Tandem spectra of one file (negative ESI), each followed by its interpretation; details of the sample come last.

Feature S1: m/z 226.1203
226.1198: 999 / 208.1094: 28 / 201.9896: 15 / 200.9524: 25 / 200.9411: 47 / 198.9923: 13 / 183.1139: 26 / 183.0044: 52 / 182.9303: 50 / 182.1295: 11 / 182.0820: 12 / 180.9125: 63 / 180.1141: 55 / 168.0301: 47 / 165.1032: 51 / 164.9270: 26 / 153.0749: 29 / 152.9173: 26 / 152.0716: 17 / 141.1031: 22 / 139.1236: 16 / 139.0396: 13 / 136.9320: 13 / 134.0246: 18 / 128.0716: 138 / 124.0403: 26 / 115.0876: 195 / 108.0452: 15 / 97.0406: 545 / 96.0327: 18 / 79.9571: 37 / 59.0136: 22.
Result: Composition C10H16N3O3-; not identified further. Energy setting: 25.
Peak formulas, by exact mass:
- 226.1198 precursor
- 208.1094 C10H14N3O2- loss of H2O
- 183.1139 C9H15N2O2- loss of HNCO
- 180.1141 C9H14N3O- loss of CH2O2
- 165.1032 C9H13N2O- loss of CH3NO2
- 141.1031 C7H13N2O- loss of C3H3NO2
- 128.0716 C6H10NO2- loss of C4H6N2O
- 124.0403 C6H6NO2-
- 115.0876 C5H11N2O-
- 97.0406 C4H5N2O-
- 59.0136 C2H3O2-

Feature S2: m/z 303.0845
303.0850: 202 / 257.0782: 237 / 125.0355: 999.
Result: Composition C11H15N2O8-; not identified further. Energy setting: 10.
Peak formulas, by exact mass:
- 303.0850 precursor
- 257.0782 C10H13N2O6- loss of CH2O2
- 125.0355 C5H5N2O2-

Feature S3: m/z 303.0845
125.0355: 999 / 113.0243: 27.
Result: Composition C11H15N2O8-; not identified further. Energy setting: 20.
Peak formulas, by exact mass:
- 125.0355 C5H5N2O2-

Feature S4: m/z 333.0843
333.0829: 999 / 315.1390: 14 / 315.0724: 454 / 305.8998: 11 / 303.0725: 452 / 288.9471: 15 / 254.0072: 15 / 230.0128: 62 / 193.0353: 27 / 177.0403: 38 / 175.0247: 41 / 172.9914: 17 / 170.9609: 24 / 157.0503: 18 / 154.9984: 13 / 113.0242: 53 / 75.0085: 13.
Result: Formula only (level 4): C13H18O10, [M-H]-. Energy setting: 10.
Peak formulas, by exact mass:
- 333.0829 precursor
- 315.0724 C13H15O9- loss of H2O
- 303.0725 C12H15O9- loss of CH2O
- 193.0353 C6H9O7-
- 177.0403 C6H9O6-
- 175.0247 C6H7O6-
- 113.0242 C5H5O3-

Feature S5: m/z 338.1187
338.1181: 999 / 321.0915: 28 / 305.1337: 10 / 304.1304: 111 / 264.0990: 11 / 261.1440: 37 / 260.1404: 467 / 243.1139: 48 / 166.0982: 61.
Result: Likely formula C15H21N3O4S ([M-H]-, ion C15H20N3O4S-). Class: Carboxylic acids and derivatives. Energy setting: 10.
Peak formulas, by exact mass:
- 338.1181 precursor
- 321.0915 C15H17N2O4S- loss of NH3
- 304.1304 C15H18N3O4- loss of H2S
- 260.1404 C14H18N3O2- loss of CH2O2S
- 243.1139 C14H15N2O2- loss of CH5NO2S
- 166.0982 C8H12N3O-
Candidates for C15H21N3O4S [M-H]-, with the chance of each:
- CC1(C)SC(CNC(=O)C(N)c2ccc(O)cc2)NC1C(=O)O 0.46
- something else 0.54

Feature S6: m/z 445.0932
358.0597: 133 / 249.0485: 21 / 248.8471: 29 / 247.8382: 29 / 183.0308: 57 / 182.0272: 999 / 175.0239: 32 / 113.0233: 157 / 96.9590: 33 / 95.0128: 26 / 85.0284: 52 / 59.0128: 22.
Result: Likely formula C17H22N2O10S ([M-H]-, ion C17H21N2O10S-). Class: Carboxylic acids and derivatives. Energy setting: 30.
Peak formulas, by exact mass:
- 358.0597 C14H16NO8S- loss of C3H5NO2
- 182.0272 C8H8NO2S-
- 113.0233 C5H5O3-
- 85.0284 C4H5O2-

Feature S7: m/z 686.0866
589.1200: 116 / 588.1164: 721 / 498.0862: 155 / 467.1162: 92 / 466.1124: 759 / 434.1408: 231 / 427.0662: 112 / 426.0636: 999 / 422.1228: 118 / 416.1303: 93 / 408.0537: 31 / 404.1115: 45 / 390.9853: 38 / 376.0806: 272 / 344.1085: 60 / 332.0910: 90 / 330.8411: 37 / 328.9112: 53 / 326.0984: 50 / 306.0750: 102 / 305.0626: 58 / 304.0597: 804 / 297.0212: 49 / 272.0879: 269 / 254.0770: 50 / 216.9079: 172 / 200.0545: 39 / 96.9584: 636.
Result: Unknown. Energy setting: 25.

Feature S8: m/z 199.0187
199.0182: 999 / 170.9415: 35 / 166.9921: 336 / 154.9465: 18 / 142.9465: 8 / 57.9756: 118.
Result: Likely formula C7H8N2O3S ([M-H]-, ion C7H7N2O3S-). Energy setting: 10.
Peak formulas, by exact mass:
- 199.0182 precursor
- 57.9756 CNS-
Candidates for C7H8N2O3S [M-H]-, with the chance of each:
- COC(=O)c1[nH]c(=S)[nH]c(=O)c1C 0.19
- COC(=O)c1c(C)[nH]c(=S)[nH]c1=O 0.10
- ethyl 4-oxo-2-sulfanylidene-1H-pyrimidine-5-carboxylate, CCOC(=O)c1c[nH]c(=S)[nH]c1=O 0.09
- something else 0.62

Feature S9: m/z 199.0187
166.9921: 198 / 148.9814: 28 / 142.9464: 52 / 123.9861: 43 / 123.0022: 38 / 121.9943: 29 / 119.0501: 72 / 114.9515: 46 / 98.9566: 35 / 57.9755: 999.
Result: Likely formula C7H8N2O3S ([M-H]-, ion C7H7N2O3S-). Energy setting: 30.
Peak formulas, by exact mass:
- 57.9755 CNS-

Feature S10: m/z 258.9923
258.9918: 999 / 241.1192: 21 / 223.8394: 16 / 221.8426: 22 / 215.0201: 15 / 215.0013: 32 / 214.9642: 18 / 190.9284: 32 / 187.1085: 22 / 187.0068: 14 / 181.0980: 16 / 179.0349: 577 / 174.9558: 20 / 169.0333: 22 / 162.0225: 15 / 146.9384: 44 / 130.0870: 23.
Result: Likely formula C9H8O7S ([M-H]-, ion C9H7O7S-). Energy setting: 15.
Peak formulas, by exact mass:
- 258.9918 precursor
- 215.0013 C8H7O5S- loss of CO2
- 179.0349 C9H7O4- loss of SO3

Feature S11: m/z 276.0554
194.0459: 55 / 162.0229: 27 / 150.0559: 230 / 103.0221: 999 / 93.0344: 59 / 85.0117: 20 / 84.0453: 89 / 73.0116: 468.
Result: Likely formula C10H15NO6S ([M-H]-, ion C10H14NO6S-). Class: Carboxylic acids and derivatives. Energy setting: 40.
Peak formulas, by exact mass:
- 194.0459 C9H8NO4- loss of CH6O2S
- 150.0559 C8H8NO2-
- 103.0221 C4H7OS-
- 93.0344 C6H5O-
- 84.0453 C4H6NO-
- 73.0116 C3H5S-

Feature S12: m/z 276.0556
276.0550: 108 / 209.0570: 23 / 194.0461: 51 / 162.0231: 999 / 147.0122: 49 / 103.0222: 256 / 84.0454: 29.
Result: Likely formula C10H15NO6S ([M-H]-, ion C10H14NO6S-). Energy setting: 15.
Peak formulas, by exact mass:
- 276.0550 precursor
- 194.0461 C9H8NO4- loss of CH6O2S
- 162.0231 C5H8NO3S-
- 147.0122 C5H7O3S-
- 103.0222 C4H7OS-

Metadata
Organism listed for the study: Homo sapiens
Dataset: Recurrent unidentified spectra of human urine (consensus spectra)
